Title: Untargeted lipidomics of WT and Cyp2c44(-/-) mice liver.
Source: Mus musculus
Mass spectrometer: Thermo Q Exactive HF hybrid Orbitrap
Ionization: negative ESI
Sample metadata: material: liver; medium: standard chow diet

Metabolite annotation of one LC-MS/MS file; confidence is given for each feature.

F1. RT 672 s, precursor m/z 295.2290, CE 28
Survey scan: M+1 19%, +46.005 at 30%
57.0350 3 C3H5O-
87.0080 4 C3H3O3-
181.8042 3
183.1013 4
190.9534 3
195.1393 6 C12H19O2-
217.9626 4
249.0560 3
251.2403 4
277.2178 13 C18H29O2-
295.2284 100 precursor
Interpretation: Composition C18H31O3-; not identified further. Likely class: Fatty Acyls. Estimated probability 1.00.

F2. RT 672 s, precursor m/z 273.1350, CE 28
57.0347 18 C3H5O-
59.0141 67 C2H3O2-
87.0088 86 C3H3O3-
97.0661 16 C6H9O-
99.0455 17 C5H7O2-
112.9861 9
113.0612 14 C6H9O2-
127.0403 8 C6H7O3-
169.0870 16 C9H13O3-
185.0821 14 C9H13O4-
213.0773 47 C10H13O5-
213.1501 14
215.0921 8 C10H15O5-
273.1340 100 precursor
Interpretation: Composition C13H21O6-; not identified further. Estimated probability 1.00.

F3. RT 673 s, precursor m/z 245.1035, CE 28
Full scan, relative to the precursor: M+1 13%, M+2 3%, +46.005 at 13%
57.0347 10 C3H5O-
59.0141 35 C2H3O2-
87.0089 100 C3H3O3-
143.0716 13 C7H11O3-
160.1764 7
171.1007 6
172.1960 6
183.1030 18 C10H15O3-
185.0827 33 C9H13O4-
201.1123 13
217.9796 13
245.1028 98 precursor
Interpretation: Composition C11H17O6-; not identified further. Estimated probability 1.00.

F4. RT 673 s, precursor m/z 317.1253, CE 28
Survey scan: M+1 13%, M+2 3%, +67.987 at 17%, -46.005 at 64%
57.0348 43 C3H5O-
59.0142 70 C2H3O2-
73.0287 24 C3H5O2-
87.0092 96 C3H3O3-
87.0448 18 C4H7O2-
97.0662 33 C6H9O-
99.0453 57 C5H7O2-
112.9863 33
113.0496 20
143.0721 43 C7H11O3-
177.1552 21
271.1189 99 C13H19O6-
300.9704 32
317.1246 100 precursor
Interpretation: Composition C14H21O8-; not identified further. Estimated probability 0.94.

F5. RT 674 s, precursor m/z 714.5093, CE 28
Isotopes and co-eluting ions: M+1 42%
68.9950 5
70.9657 5
99.9138 5
140.0120 6 C2H7NO4P-
160.9501 6
255.2328 40 C16H31O2-
279.2334 100 C18H31O2-
280.2380 6
300.9750 19
439.9493 5
714.5070 30 precursor
Interpretation: Fragments are those of a phosphatidylethanolamine. Mass fits PE 16:0_18:2, C39H74NO8P, as [M-H]-. Chain lengths come from the fragments; sn-positions and double-bond positions are open.

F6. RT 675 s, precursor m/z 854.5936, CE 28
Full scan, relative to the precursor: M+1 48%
78.9587 10 O3P-
94.9251 8
203.0740 7
259.2421 7
283.2642 63 C18H35O2-
300.9739 22
303.2336 98 C20H31O2-
304.2361 9
305.2482 8 C20H33O2-
508.3408 7 C25H51NO7P-
744.7496 8
794.5726 100 C45H81NO8P-
795.5709 21
854.5859 10 precursor
Interpretation: phosphatidylcholine; PC 18:0_20:4; C46H84NO8P; [M+HCOO]-. Double-bond positions are not determined.

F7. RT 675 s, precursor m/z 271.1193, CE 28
57.0349 26 C3H5O-
59.0141 55 C2H3O2-
73.0288 12 C3H5O2-
87.0089 30 C3H3O3-
99.0452 10 C5H7O2-
209.1544 9
209.1915 14
213.1496 19
225.1857 10
225.2230 15
227.1292 17 C12H19O4-
253.1088 17 C13H17O5-
253.1816 18
271.1189 100 precursor
Interpretation: Composition C13H19O6-; not identified further. Estimated probability 0.98.

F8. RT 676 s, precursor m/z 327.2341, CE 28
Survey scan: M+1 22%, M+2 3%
59.0141 27 C2H3O2-
87.0087 6
94.1317 5
99.0458 5 C5H7O2-
112.9857 5
181.9419 5
216.8723 5
229.1949 5
281.2500 41
283.2445 55 C21H31-
283.3220 4
309.2083 5
309.2455 9
327.2323 100 precursor
Interpretation: Composition C22H31O2-; not identified further. Likely class: Fatty Acyls. Possibly formed in the source. Estimated probability 0.99.

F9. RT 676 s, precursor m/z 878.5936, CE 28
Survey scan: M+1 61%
92.9282 11
153.1400 10
168.0443 14 C4H11NO4P-
279.9779 8
283.2684 59
300.9306 9
300.9629 40
327.2336 34 C22H31O2-
818.5704 100 C47H81NO8P-
819.5634 15
Interpretation: Likely formula C48H84NO8P ([M+HCOO]-, ion C49H85NO10P-). Likely class: Glycerophospholipids. Estimated probability 0.98.

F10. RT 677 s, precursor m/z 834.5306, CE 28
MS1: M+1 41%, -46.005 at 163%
78.9587 23 O3P-
109.8576 8
135.0217 7 C4H8O3P-
152.9961 48 C3H6O5P-
213.9009 19
213.9242 12
283.2652 100 C18H35O2-
300.9720 17
303.2346 14 C20H31O2-
536.5099 7
747.4948 20
834.5282 37 precursor
Interpretation: Composition C46H77NO10P-; not identified further. Likely class: Glycerophospholipids. Estimated probability 0.97.

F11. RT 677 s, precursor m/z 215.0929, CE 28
57.0347 15 C3H5O-
59.0141 34 C2H3O2-
73.0288 17 C3H5O2-
80.9649 22
87.0088 11 C3H3O3-
106.9810 37
113.0611 12 C6H9O2-
125.0975 27 C8H13O-
153.0924 21 C9H13O2-
153.1287 30
171.1029 68 C9H15O3-
182.8593 39
197.1193 28
215.0929 100 precursor
Interpretation: Composition C10H15O5-; not identified further. Estimated probability 1.00.

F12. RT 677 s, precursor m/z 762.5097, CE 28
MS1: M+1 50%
59.0140 7 C2H3O2-
78.9585 10 O3P-
140.0123 14 C2H7NO4P-
196.0387 11 C5H11NO5P-
229.1960 5 C17H25-
255.2334 100 C16H31O2-
256.2369 5
283.2434 25 C21H31-
300.9431 3
300.9842 6
327.2337 58 C22H31O2-
328.2357 3
452.2788 7 C21H43NO7P-
762.5101 79 precursor
Interpretation: Lipid: PE 16:0_22:6 (C43H74NO8P, [M-H]-).

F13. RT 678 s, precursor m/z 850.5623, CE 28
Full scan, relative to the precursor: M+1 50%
61.9882 4
78.9586 6 O3P-
92.9284 8
168.0431 7 C4H11NO4P-
216.1449 5
224.0699 6 C7H15NO5P-
229.1966 4
255.2335 65 C16H31O2-
283.2420 19
327.2332 35 C22H31O2-
480.3070 5
790.5416 100 C45H77NO8P-
791.5422 14
850.5611 9 precursor
Interpretation: Fragments are those of a phosphatidylcholine. Mass fits PC 16:0_22:6, C46H80NO8P, as [M+HCOO]-.

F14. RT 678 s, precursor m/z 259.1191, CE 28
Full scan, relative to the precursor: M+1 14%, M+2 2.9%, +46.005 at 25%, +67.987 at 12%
57.0349 19 C3H5O-
59.0140 44 C2H3O2-
79.0265 6
87.0089 64 C3H3O3-
97.0668 6 C6H9O-
99.0458 15 C5H7O2-
111.0818 12 C7H11O-
127.0406 7 C6H7O3-
143.0712 10 C7H11O3-
183.8444 8
201.0759 8
215.0923 12 C10H15O5-
251.1035 7
259.1186 100 precursor
Interpretation: Composition C12H19O6-; not identified further. Estimated probability 1.00.

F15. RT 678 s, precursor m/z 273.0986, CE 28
57.0347 26 C3H5O-
59.0141 74 C2H3O2-
87.0089 100 C3H3O3-
97.0662 13 C6H9O-
99.0452 14 C5H7O2-
112.9859 8
113.0609 14 C6H9O2-
143.0711 10 C7H11O3-
169.0868 14 C9H13O3-
185.0813 16 C9H13O4-
211.1335 10
213.0772 60 C10H13O5-
217.2412 13
273.0980 54 precursor
Interpretation: Composition C12H17O7-; not identified further. Estimated probability 0.99.

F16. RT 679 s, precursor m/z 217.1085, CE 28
57.0349 16 C3H5O-
59.0141 23 C2H3O2-
73.0289 16 C3H5O2-
87.0089 24 C3H3O3-
89.0244 8 C3H5O3-
97.0660 34 C6H9O-
101.0248 10 C4H5O3-
111.0816 9 C7H11O-
157.0508 9 C7H9O4-
159.0658 9 C7H11O4-
171.1021 10 C9H15O3-
173.0813 9 C8H13O4-
184.8574 10
217.1084 100 precursor
Interpretation: Composition C10H17O5-; not identified further. Estimated probability 0.99.

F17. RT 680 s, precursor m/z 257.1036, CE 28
57.0348 38 C3H5O-
59.0140 41 C2H3O2-
73.0288 22 C3H5O2-
83.0497 17 C5H7O-
87.0088 73 C3H3O3-
137.0610 29 C8H9O2-
153.0918 44 C9H13O2-
155.0712 25 C8H11O3-
195.1754 33
213.1129 23 C11H17O4-
213.1488 19
239.0925 28 C12H15O5-
239.1636 21
257.1032 100 precursor
Interpretation: Composition C12H17O6-; not identified further. Estimated probability 0.99.

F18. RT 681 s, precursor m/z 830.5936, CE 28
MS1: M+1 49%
78.9585 10 O3P-
168.0429 11 C4H11NO4P-
215.8021 4
215.8219 4
255.2327 7 C16H31O2-
279.2000 5
279.2336 100 C18H31O2-
280.2373 9
281.2492 15 C18H33O2-
283.2655 40 C18H35O2-
300.9654 4
770.5704 52 C43H81NO8P-
771.6149 10
830.5878 9 precursor
Interpretation: Fragments are those of a phosphatidylcholine. Mass fits PC 36:2, C44H84NO8P, as [M+HCOO]-.

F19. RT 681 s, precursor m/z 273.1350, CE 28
57.0347 22 C3H5O-
59.0141 67 C2H3O2-
73.0289 11 C3H5O2-
87.0089 79 C3H3O3-
97.0662 9 C6H9O-
99.0452 10 C5H7O2-
112.9852 13
113.0607 9 C6H9O2-
125.0614 8 C7H9O2-
127.0407 7 C6H7O3-
169.0860 8
185.0816 13 C9H13O4-
213.0773 51 C10H13O5-
273.1341 100 precursor
Interpretation: Composition C13H21O6-; not identified further. Estimated probability 1.00.

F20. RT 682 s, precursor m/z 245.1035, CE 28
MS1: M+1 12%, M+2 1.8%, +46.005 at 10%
57.0348 10 C3H5O-
59.0141 37 C2H3O2-
73.0288 8 C3H5O2-
87.0089 100 C3H3O3-
143.0710 17 C7H11O3-
156.0907 8
180.9895 8
183.1028 19 C10H15O3-
185.0825 30 C9H13O4-
187.0961 8
201.1132 13 C10H17O4-
217.9836 10
227.0948 9
245.1029 91 precursor
Interpretation: Composition C11H17O6-; not identified further. Estimated probability 1.00.

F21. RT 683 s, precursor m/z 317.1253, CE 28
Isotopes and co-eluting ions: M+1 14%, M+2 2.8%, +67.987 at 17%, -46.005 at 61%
57.0348 64 C3H5O-
59.0140 58 C2H3O2-
71.0130 23 C3H3O2-
87.0088 96 C3H3O3-
87.0451 28 C4H7O2-
97.0661 33 C6H9O-
99.0452 62 C5H7O2-
99.0534 22
112.9859 36
143.0713 48 C7H11O3-
253.1090 27 C13H17O5-
271.1189 100 C13H19O6-
300.9518 29
317.1234 86 precursor
Interpretation: Composition C14H21O8-; not identified further. Estimated probability 0.94.

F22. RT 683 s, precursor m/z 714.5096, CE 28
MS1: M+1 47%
63.9320 4
86.9649 6
139.0082 7
196.0378 6 C5H11NO5P-
255.2335 37 C16H31O2-
279.2336 100 C18H31O2-
280.2381 8
300.9612 19
370.4352 5
538.1833 5
700.8737 6
714.5045 36 precursor
Interpretation: Lipid: PE 16:0_18:2 (C39H74NO8P, [M-H]-).

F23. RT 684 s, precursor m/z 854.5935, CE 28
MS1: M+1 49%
78.9583 7 O3P-
95.0669 5
168.0433 8 C4H11NO4P-
199.1675 6
259.2427 11 C19H31-
281.2456 7
283.2649 55 C18H35O2-
300.9577 19
303.2338 83 C20H31O2-
304.2358 8
305.2480 7 C20H33O2-
474.2991 5 C24H45NO6P-
794.5700 100 C45H81NO8P-
795.5652 15
Interpretation: Lipid: PC 18:0_20:4 (C46H84NO8P, [M+HCOO]-). Double-bond positions are not determined.

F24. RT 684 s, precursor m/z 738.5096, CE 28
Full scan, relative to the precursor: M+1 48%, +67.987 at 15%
61.9882 10
78.9586 10 O3P-
96.0523 8
140.0121 9 C2H7NO4P-
214.7645 17
214.7873 18
255.2334 83 C16H31O2-
303.2338 100 C20H31O2-
304.2356 12
311.8320 8
366.3488 9
366.6582 8
384.3790 11
738.5089 70 precursor
Interpretation: PE 16:0_20:4, C41H74NO8P, [M-H]-; phosphatidylethanolamine by its class-specific fragments. Chain lengths come from the fragments; sn-positions and double-bond positions are open.

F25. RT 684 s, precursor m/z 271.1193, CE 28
57.0348 25 C3H5O-
59.0142 80 C2H3O2-
73.0291 15 C3H5O2-
87.0089 37 C3H3O3-
97.0663 23 C6H9O-
183.1023 19 C10H15O3-
209.1914 22
213.1502 24
214.8344 32
225.1860 14
225.2230 15
253.1819 27
253.2126 14
271.1189 100 precursor
Interpretation: Composition C13H19O6-; not identified further. Estimated probability 0.98.

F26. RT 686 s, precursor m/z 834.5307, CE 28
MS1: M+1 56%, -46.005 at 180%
78.9588 26 O3P-
152.9962 46 C3H6O5P-
217.2356 15
283.2653 100 C18H35O2-
284.2678 17
303.2318 10
434.6797 8
437.2676 9 C21H42O7P-
747.4993 22 C43H72O8P-
748.4994 7
834.5252 25 precursor
Interpretation: Composition C46H77NO10P-; not identified further. Likely class: Glycerophospholipids. Estimated probability 0.98.

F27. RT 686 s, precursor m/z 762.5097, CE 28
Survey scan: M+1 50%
59.0141 8 C2H3O2-
78.9586 8 O3P-
140.0121 11 C2H7NO4P-
196.0385 9 C5H11NO5P-
229.1964 4 C17H25-
255.2335 100 C16H31O2-
256.2347 6
261.9889 3
283.2431 25 C21H31-
300.9686 10
327.2336 55 C22H31O2-
328.2376 5
452.2784 6 C21H43NO7P-
762.5095 78 precursor
Interpretation: Level 3: PE 16:0_22:6 | C43H74NO8P | [M-H]-. Double-bond positions are not determined.

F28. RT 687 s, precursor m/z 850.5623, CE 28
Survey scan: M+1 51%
78.9587 6 O3P-
92.9283 7
168.0434 8 C4H11NO4P-
216.1357 8
224.0700 4 C7H15NO5P-
229.1953 4
255.2334 63 C16H31O2-
256.2372 4
283.2414 15
327.2338 37 C22H31O2-
480.3102 7 C23H47NO7P-
790.5409 100 C45H77NO8P-
791.5501 20 C45H78NO8P-•
850.5594 10 precursor
Interpretation: PC 16:0_22:6, C46H80NO8P, [M+HCOO]-; phosphatidylcholine by its class-specific fragments.

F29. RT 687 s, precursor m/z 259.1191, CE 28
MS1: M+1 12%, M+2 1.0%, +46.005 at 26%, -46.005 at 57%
57.0348 13 C3H5O-
59.0141 61 C2H3O2-
73.0288 11 C3H5O2-
87.0088 78 C3H3O3-
97.0655 10 C6H9O-
99.0455 13 C5H7O2-
111.0817 11 C7H11O-
113.0616 7 C6H9O2-
143.0713 8 C7H11O3-
153.0925 12 C9H13O2-
153.8570 7
155.1084 6 C9H15O2-
215.0926 12 C10H15O5-
259.1179 100 precursor
Interpretation: Composition C12H19O6-; not identified further. Estimated probability 1.00.

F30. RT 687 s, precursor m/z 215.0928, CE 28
57.0349 11 C3H5O-
59.0142 29 C2H3O2-
71.0130 10 C3H3O2-
73.0289 14 C3H5O2-
80.9649 17
97.0662 10 C6H9O-
106.9812 29
125.0976 15 C8H13O-
153.0921 20 C9H13O2-
153.1290 21
171.1030 61 C9H15O3-
182.8591 29
197.1186 21
215.0927 100 precursor
Interpretation: Composition C10H15O5-; not identified further. Estimated probability 1.00.

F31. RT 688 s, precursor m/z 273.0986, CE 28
57.0350 20 C3H5O-
59.0141 83 C2H3O2-
85.0294 9 C4H5O2-
87.0089 100 C3H3O3-
97.0663 15 C6H9O-
112.9856 9
113.0615 9 C6H9O2-
125.0606 10 C7H9O2-
125.0975 8 C8H13O-
143.0714 12 C7H11O3-
169.0867 14 C9H13O3-
185.0817 16 C9H13O4-
213.0772 56 C10H13O5-
273.0980 54 precursor
Interpretation: Composition C12H17O7-; not identified further. Estimated probability 0.99.

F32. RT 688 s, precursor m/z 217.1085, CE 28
57.0347 25 C3H5O-
59.0143 19 C2H3O2-
73.0287 20 C3H5O2-
87.0089 24 C3H3O3-
89.0245 10 C3H5O3-
97.0660 21 C6H9O-
101.0243 11 C4H5O3-
103.0041 10 C3H3O4-
103.0508 9
111.0454 12 C6H7O2-
159.0663 12 C7H11O4-
184.8592 12
199.0944 9
217.1083 100 precursor
Interpretation: Composition C10H17O5-; not identified further. Estimated probability 0.99.

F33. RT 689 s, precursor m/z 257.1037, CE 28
57.0347 33 C3H5O-
59.0142 42 C2H3O2-
73.0289 20 C3H5O2-
87.0090 52 C3H3O3-
137.0608 23 C8H9O2-
139.0765 14 C8H11O2-
153.0925 40 C9H13O2-
195.1033 16 C11H15O3-
195.1752 26
197.0821 19 C10H13O4-
213.1127 20 C11H17O4-
239.0918 16 C12H15O5-
239.1652 15
257.1029 100 precursor
Interpretation: Composition C12H17O6-; not identified further. Estimated probability 0.99.
